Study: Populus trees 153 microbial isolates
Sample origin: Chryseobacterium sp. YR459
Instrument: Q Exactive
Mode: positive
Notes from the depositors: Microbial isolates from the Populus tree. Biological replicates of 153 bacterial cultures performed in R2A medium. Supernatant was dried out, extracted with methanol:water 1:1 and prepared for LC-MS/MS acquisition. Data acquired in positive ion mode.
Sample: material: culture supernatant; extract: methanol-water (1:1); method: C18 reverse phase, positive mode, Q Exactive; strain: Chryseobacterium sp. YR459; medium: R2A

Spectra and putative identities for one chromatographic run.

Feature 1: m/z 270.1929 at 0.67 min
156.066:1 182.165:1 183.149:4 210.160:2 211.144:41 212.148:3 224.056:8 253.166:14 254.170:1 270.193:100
C12H24N5O2+; most likely C12H23N5O2 as [M+H]+. No structure assigned. Likely class: Carboxylic acids and derivatives.
Candidates for C12H23N5O2 [M+H]+, with the chance of each: cyclo(L-Leu-Arg), CC(C)CC1NC(=O)C(CCCNC(=N)N)NC1=O (43%); CCC(C)C1NC(=O)C(CCCNC(=N)N)NC1=O (in silico) (4%); other (53%)
Fragment ions: 183.149 = C10H19N2O+; 210.160 = C11H20N3O+; 211.144 = C11H19N2O2+; 253.166 = C12H21N4O2+; 270.193 = C12H24N5O2+ precursor

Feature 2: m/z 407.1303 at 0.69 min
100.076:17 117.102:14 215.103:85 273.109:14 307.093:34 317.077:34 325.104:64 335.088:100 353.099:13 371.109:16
C15H23N2O11+; most likely C15H22N2O11 as [M+H]+. No structure assigned.
Fragment ions: 100.076 = C5H10NO+; 117.102 = C5H13N2O+; 215.103 = C9H15N2O4+; 273.109 = C11H17N2O6+; 307.093 = C14H15N2O6+; 317.077 = C15H13N2O6+; 325.104 = C14H17N2O7+; 335.088 = C15H15N2O7+; 353.099 = C15H17N2O8+; 371.109 = C15H19N2O9+

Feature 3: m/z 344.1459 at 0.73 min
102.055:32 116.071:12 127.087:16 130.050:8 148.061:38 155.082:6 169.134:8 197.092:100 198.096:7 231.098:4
C14H22N3O7+; most likely C14H21N3O7 as [M+H]+. No structure assigned.
Fragment ions: 102.055 = C4H8NO2+; 116.071 = C5H10NO2+; 127.087 = C6H11N2O+; 130.050 = C5H8NO3+; 148.061 = C5H10NO4+; 155.082 = C7H11N2O2+; 169.134 = C9H17N2O+; 197.092 = C9H13N2O3+; 231.098 = C9H15N2O5+

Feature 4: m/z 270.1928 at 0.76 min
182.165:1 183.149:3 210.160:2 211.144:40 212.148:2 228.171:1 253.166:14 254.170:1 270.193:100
C12H24N5O2+; most likely C12H23N5O2 as [M+H]+. No structure assigned. Likely class: Carboxylic acids and derivatives.
Candidates for C12H23N5O2 [M+H]+, with the chance of each: cyclo(L-Leu-Arg), CC(C)CC1NC(=O)C(CCCNC(=N)N)NC1=O (43%); CCC(C)C1NC(=O)C(CCCNC(=N)N)NC1=O (in silico) (4%); other (53%)
Fragment ions: 183.149 = C10H19N2O+; 210.160 = C11H20N3O+; 211.144 = C11H19N2O2+; 253.166 = C12H21N4O2+; 270.193 = C12H24N5O2+ precursor

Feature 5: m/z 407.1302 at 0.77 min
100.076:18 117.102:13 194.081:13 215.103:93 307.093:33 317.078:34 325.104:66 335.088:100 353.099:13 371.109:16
C15H23N2O11+; most likely C15H22N2O11 as [M+H]+. No structure assigned.
Fragment ions: 100.076 = C5H10NO+; 117.102 = C5H13N2O+; 194.081 = C10H12NO3+; 215.103 = C9H15N2O4+; 307.093 = C14H15N2O6+; 317.078 = C15H13N2O6+; 325.104 = C14H17N2O7+; 335.088 = C15H15N2O7+; 353.099 = C15H17N2O8+; 371.109 = C15H19N2O9+

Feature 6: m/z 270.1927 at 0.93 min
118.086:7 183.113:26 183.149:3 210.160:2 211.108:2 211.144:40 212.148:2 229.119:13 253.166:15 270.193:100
C12H24N5O2+; most likely C12H23N5O2 as [M+H]+. No structure assigned. Likely class: Carboxylic acids and derivatives.
Candidates for C12H23N5O2 [M+H]+, with the chance of each: cyclo(L-Leu-Arg), CC(C)CC1NC(=O)C(CCCNC(=N)N)NC1=O (50%); CCC(C)C1NC(=O)C(CCCNC(=N)N)NC1=O (in silico) (6%); other (44%)
Fragment ions: 118.086 = C5H12NO2+; 183.113 = C9H15N2O2+; 183.149 = C10H19N2O+; 210.160 = C11H20N3O+; 211.144 = C11H19N2O2+; 253.166 = C12H21N4O2+; 270.193 = C12H24N5O2+ precursor

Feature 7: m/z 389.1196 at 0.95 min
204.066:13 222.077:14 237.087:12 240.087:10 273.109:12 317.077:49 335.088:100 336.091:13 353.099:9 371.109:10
C15H21N2O10+; most likely C15H20N2O10 as [M+H]+. No structure assigned.
Fragment ions: 204.066 = C11H10NO3+; 222.077 = C11H12NO4+; 237.087 = C11H13N2O4+; 240.087 = C11H14NO5+; 273.109 = C11H17N2O6+; 317.077 = C15H13N2O6+; 335.088 = C15H15N2O7+; 353.099 = C15H17N2O8+; 371.109 = C15H19N2O9+

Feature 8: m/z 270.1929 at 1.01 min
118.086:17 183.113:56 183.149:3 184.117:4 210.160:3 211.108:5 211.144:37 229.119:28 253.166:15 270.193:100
C12H24N5O2+; most likely C12H23N5O2 as [M+H]+. No structure assigned. Likely class: Carboxylic acids and derivatives.
Candidates for C12H23N5O2 [M+H]+, with the chance of each: cyclo(L-Leu-Arg), CC(C)CC1NC(=O)C(CCCNC(=N)N)NC1=O (50%); CCC(C)C1NC(=O)C(CCCNC(=N)N)NC1=O (in silico) (6%); other (44%)
Fragment ions: 118.086 = C5H12NO2+; 183.113 = C9H15N2O2+; 183.149 = C10H19N2O+; 210.160 = C11H20N3O+; 211.144 = C11H19N2O2+; 253.166 = C12H21N4O2+; 270.193 = C12H24N5O2+ precursor

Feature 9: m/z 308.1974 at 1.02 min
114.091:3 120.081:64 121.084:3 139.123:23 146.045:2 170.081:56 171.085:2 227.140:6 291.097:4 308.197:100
Ion formula C16H26N3O3+; adduct and structure open.
Fragment ions: 114.091 = C6H12NO+; 120.081 = C8H10N+; 139.123 = C8H15N2+; 170.081 = C8H12NO3+; 227.140 = C11H19N2O3+; 308.197 = C16H26N3O3+ precursor

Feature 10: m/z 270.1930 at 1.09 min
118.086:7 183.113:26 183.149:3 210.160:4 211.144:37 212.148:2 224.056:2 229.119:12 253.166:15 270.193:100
C12H24N5O2+; most likely C12H23N5O2 as [M+H]+. No structure assigned. Likely class: Carboxylic acids and derivatives.
Candidates for C12H23N5O2 [M+H]+, with the chance of each: cyclo(L-Leu-Arg), CC(C)CC1NC(=O)C(CCCNC(=N)N)NC1=O (50%); CCC(C)C1NC(=O)C(CCCNC(=N)N)NC1=O (in silico) (6%); other (44%)
Fragment ions: 118.086 = C5H12NO2+; 183.113 = C9H15N2O2+; 183.149 = C10H19N2O+; 210.160 = C11H20N3O+; 211.144 = C11H19N2O2+; 253.166 = C12H21N4O2+; 270.193 = C12H24N5O2+ precursor

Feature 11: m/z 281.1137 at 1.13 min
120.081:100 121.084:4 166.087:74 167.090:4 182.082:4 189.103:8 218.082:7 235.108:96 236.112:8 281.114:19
C13H16N2O5, [M+H]+: Asp-Phe or an isomer (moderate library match). NC(CC(=O)O)C(O)=NC(Cc1ccccc1)C(=O)O. (Organic acids and derivatives > Carboxylic acids and derivatives).
Fragment ions: 120.081 = C8H10N+; 166.087 = C9H12NO2+; 235.108 = C12H15N2O3+; 281.114 = C13H17N2O5+ precursor

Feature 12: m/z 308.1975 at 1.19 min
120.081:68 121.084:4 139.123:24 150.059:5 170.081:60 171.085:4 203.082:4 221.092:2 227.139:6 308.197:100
Ion formula C16H26N3O3+; adduct and structure open.
Fragment ions: 120.081 = C8H10N+; 139.123 = C8H15N2+; 170.081 = C8H12NO3+; 227.139 = C11H19N2O3+; 308.197 = C16H26N3O3+ precursor

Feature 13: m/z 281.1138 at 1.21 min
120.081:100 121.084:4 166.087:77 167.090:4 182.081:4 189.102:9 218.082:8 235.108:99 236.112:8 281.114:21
[M+H]+ of C13H16N2O5. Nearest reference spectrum Asp-Phe, NC(CC(=O)O)C(O)=NC(Cc1ccccc1)C(=O)O; the fit is partial, so an isomer is as likely. Compound class: Organic acids and derivatives > Carboxylic acids and derivatives.
Fragment ions: 120.081 = C8H10N+; 166.087 = C9H12NO2+; 235.108 = C12H15N2O3+; 281.114 = C13H17N2O5+ precursor

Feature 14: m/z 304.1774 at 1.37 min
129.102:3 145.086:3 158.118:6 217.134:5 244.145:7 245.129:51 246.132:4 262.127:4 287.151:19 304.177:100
C15H22N5O2+; most likely C15H21N5O2 as [M+H]+. No structure assigned. Likely class: Carboxylic acids and derivatives.
Candidates for C15H21N5O2 [M+H]+, with the chance of each: N=C(N)NCCCC1NC(=O)C(Cc2ccccc2)NC1=O (43%); other (57%)
Fragment ions: 129.102 = C6H13N2O+; 158.118 = C8H16NO2+; 217.134 = C13H17N2O+; 244.145 = C14H18N3O+; 245.129 = C14H17N2O2+; 287.151 = C15H19N4O2+; 304.177 = C15H22N5O2+ precursor

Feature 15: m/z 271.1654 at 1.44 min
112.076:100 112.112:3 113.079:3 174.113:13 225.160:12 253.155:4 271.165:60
C13H23N2O4+; most likely C13H22N2O4 as [M+H]+. No structure assigned.
Fragment ions: 112.076 = C6H10NO+; 174.113 = C8H16NO3+; 225.160 = C12H21N2O2+; 271.165 = C13H23N2O4+ precursor

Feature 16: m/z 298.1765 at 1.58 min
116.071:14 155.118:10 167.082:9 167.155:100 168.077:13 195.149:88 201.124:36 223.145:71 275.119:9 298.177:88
Tentative composition C14H24N3O4+.
Fragment ions: 116.071 = C5H10NO2+; 155.118 = C8H15N2O+; 167.082 = C8H11N2O2+; 167.155 = C10H19N2+; 168.077 = C7H10N3O2+; 195.149 = C11H19N2O+; 201.124 = C9H17N2O3+; 223.145 = C12H19N2O2+; 298.177 = C14H24N3O4+ precursor

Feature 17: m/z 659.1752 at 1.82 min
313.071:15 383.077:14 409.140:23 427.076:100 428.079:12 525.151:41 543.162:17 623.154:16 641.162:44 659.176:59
Level 4: C27H31FN2O16 | [M+H]+.
Fragment ions: 313.071 = C17H13O6+; 623.154 = C27H28FN2O14+; 641.162 = C27H30FN2O15+; 659.176 = C27H32FN2O16+ precursor

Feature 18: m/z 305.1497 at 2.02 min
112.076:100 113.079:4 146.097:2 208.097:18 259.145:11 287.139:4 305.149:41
C16H21N2O4+; most likely C16H20N2O4 as [M+H]+. No structure assigned. Likely class: Carboxylic acids and derivatives.
Candidates for C16H20N2O4 [M+H]+, with the chance of each: CC(=O)N1CCCC1C(=O)NC(Cc1ccccc1)C(=O)O (23%); CC(=O)NC(Cc1ccccc1)C(=O)N1CCCC1C(=O)O (4%); other (73%)
Fragment ions: 112.076 = C6H10NO+; 208.097 = C11H14NO3+; 259.145 = C15H19N2O2+; 287.139 = C16H19N2O3+; 305.149 = C16H21N2O4+ precursor

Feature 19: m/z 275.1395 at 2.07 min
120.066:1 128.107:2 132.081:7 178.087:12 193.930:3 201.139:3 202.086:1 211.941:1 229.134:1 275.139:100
C15H19N2O3+; most likely C15H18N2O3 as [M+H]+. No structure assigned. Likely class: Carboxylic acids and derivatives.
Fragment ions: 120.066 = C4H10NO3+; 128.107 = C7H14NO+; 132.081 = C9H10N+; 178.087 = C10H12NO2+; 201.139 = C13H17N2+; 202.086 = C12H12NO2+; 229.134 = C14H17N2O+; 275.139 = C15H19N2O3+ precursor

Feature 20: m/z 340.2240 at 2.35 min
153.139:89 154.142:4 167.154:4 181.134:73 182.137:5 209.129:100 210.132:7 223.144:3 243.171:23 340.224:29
C17H30N3O4+; most likely C17H29N3O4 as [M+H]+. No structure assigned.
Fragment ions: 153.139 = C9H17N2+; 181.134 = C10H17N2O+; 209.129 = C11H17N2O2+; 243.171 = C12H23N2O3+; 340.224 = C17H30N3O4+ precursor

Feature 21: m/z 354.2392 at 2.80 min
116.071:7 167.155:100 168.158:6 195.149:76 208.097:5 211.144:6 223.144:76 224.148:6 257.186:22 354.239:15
C18H32N3O4+; most likely C18H31N3O4 as [M+H]+. No structure assigned. Likely class: Carboxylic acids and derivatives.
Fragment ions: 116.071 = C5H10NO2+; 167.155 = C10H19N2+; 195.149 = C11H19N2O+; 208.097 = C11H14NO3+; 211.144 = C11H19N2O2+; 223.144 = C12H19N2O2+; 257.186 = C13H25N2O3+; 354.239 = C18H32N3O4+ precursor

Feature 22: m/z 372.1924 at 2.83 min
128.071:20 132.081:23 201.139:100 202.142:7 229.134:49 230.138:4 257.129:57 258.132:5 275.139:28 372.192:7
C20H26N3O4+; most likely C20H25N3O4 as [M+H]+. No structure assigned. Likely class: Carboxylic acids and derivatives.
Fragment ions: 128.071 = C6H10NO2+; 132.081 = C9H10N+; 201.139 = C13H17N2+; 229.134 = C14H17N2O+; 257.129 = C15H17N2O2+; 275.139 = C15H19N2O3+; 372.192 = C20H26N3O4+ precursor

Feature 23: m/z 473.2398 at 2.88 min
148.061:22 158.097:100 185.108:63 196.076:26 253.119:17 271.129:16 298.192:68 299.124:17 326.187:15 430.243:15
C24H33N4O6+; most likely C24H32N4O6 as [M+H]+. No structure assigned.
Fragment ions: 148.061 = C5H10NO4+; 158.097 = C11H12N+; 185.108 = C12H13N2+; 196.076 = C13H10NO+; 253.119 = C12H17N2O4+; 271.129 = C12H19N2O5+; 298.192 = C18H24N3O+; 299.124 = C13H19N2O6+; 326.187 = C19H24N3O2+

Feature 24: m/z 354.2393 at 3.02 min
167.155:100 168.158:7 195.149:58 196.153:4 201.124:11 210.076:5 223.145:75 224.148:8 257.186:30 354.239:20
C18H32N3O4+; most likely C18H31N3O4 as [M+H]+. No structure assigned. Likely class: Carboxylic acids and derivatives.
Fragment ions: 167.155 = C10H19N2+; 195.149 = C11H19N2O+; 201.124 = C9H17N2O3+; 210.076 = C10H12NO4+; 223.145 = C12H19N2O2+; 257.186 = C13H25N2O3+; 354.239 = C18H32N3O4+ precursor

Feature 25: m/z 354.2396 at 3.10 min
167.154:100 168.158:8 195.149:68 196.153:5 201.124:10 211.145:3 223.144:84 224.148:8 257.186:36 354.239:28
C18H32N3O4+; most likely C18H31N3O4 as [M+H]+. No structure assigned.
Fragment ions: 167.154 = C10H19N2+; 195.149 = C11H19N2O+; 201.124 = C9H17N2O3+; 223.144 = C12H19N2O2+; 257.186 = C13H25N2O3+; 354.239 = C18H32N3O4+ precursor

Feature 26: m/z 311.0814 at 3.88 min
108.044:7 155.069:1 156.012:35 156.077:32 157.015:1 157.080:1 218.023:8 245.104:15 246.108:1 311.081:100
[M+H]+ of Sulfadimethoxine (C12H14N4O4S); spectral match. COc1cc(NS(=O)(=O)c2ccc(N)cc2)nc(OC)n1 A positional isomer or stereoisomer could give the same spectrum.
Fragment ions: 108.044 = C6H6NO+; 156.012 = C6H6NO2S+ from *S(=O)(=O)c1ccc(N)cc1; 156.077 = C6H10N3O2+ from *Nc1cc(OC)nc(OC)n1; 218.023 = C6H8N3O4S+ from *S(=O)(=O)Nc1cc(OC)nc(OC)n1; 245.104 = C12H13N4O2+; 311.081 = C12H15N4O4S+ precursor

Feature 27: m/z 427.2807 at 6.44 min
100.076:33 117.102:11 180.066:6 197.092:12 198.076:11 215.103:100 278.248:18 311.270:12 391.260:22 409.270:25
Tentative composition C22H39N2O6+.
Fragment ions: 100.076 = C5H10NO+; 117.102 = C5H13N2O+; 180.066 = C9H10NO3+; 197.092 = C9H13N2O3+; 198.076 = C9H12NO4+; 215.103 = C9H15N2O4+; 278.248 = C18H32NO+; 311.270 = C18H35N2O2+; 391.260 = C22H35N2O4+; 409.270 = C22H37N2O5+

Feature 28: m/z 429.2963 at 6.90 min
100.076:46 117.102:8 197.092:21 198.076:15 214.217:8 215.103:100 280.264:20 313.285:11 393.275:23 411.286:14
C22H41N2O6+; most likely C22H40N2O6 as [M+H]+. No structure assigned.
Fragment ions: 100.076 = C5H10NO+; 117.102 = C5H13N2O+; 197.092 = C9H13N2O3+; 198.076 = C9H12NO4+; 214.217 = C13H28NO+; 215.103 = C9H15N2O4+; 280.264 = C18H34NO+; 313.285 = C18H37N2O2+; 393.275 = C22H37N2O4+; 411.286 = C22H39N2O5+

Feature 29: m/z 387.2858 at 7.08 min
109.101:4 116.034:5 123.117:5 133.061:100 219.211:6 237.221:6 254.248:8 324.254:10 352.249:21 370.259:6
Ion formula C20H39N2O5+; adduct and structure open. Likely class: Carboxylic acids and derivatives.
Fragment ions: 109.101 = C8H13+; 116.034 = C4H6NO3+; 123.117 = C9H15+; 133.061 = C4H9N2O3+; 219.211 = C16H27+; 237.221 = C16H29O+; 254.248 = C16H32NO+; 324.254 = C19H34NO3+; 352.249 = C20H34NO4+; 370.259 = C20H36NO5+

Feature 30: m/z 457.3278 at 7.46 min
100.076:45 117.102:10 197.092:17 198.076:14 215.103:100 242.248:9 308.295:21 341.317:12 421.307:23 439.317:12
C24H45N2O6+; most likely C24H44N2O6 as [M+H]+. No structure assigned.
Fragment ions: 100.076 = C5H10NO+; 117.102 = C5H13N2O+; 197.092 = C9H13N2O3+; 198.076 = C9H12NO4+; 215.103 = C9H15N2O4+; 242.248 = C15H32NO+; 308.295 = C20H38NO+; 341.317 = C20H41N2O2+; 421.307 = C24H41N2O4+; 439.317 = C24H43N2O5+

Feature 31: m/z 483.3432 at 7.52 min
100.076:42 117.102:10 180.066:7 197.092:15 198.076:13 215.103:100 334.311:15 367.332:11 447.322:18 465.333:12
Ion formula C26H47N2O6+; adduct and structure open.
Fragment ions: 100.076 = C5H10NO+; 117.102 = C5H13N2O+; 180.066 = C9H10NO3+; 197.092 = C9H13N2O3+; 198.076 = C9H12NO4+; 215.103 = C9H15N2O4+; 334.311 = C22H40NO+; 367.332 = C22H43N2O2+; 447.322 = C26H43N2O4+; 465.333 = C26H45N2O5+

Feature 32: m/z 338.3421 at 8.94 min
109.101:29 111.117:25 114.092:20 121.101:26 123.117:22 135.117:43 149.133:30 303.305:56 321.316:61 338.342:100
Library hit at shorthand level: FA 22:1 amide | C22H43NO | [M+H]+.
Fragment ions: 109.101 = C8H13+; 111.117 = C8H15+; 114.092 = C6H12NO+; 121.101 = C9H13+; 123.117 = C9H15+; 135.117 = C10H15+; 149.133 = C11H17+; 303.305 = C22H39+; 321.316 = C22H41O+; 338.342 = C22H44NO+ precursor
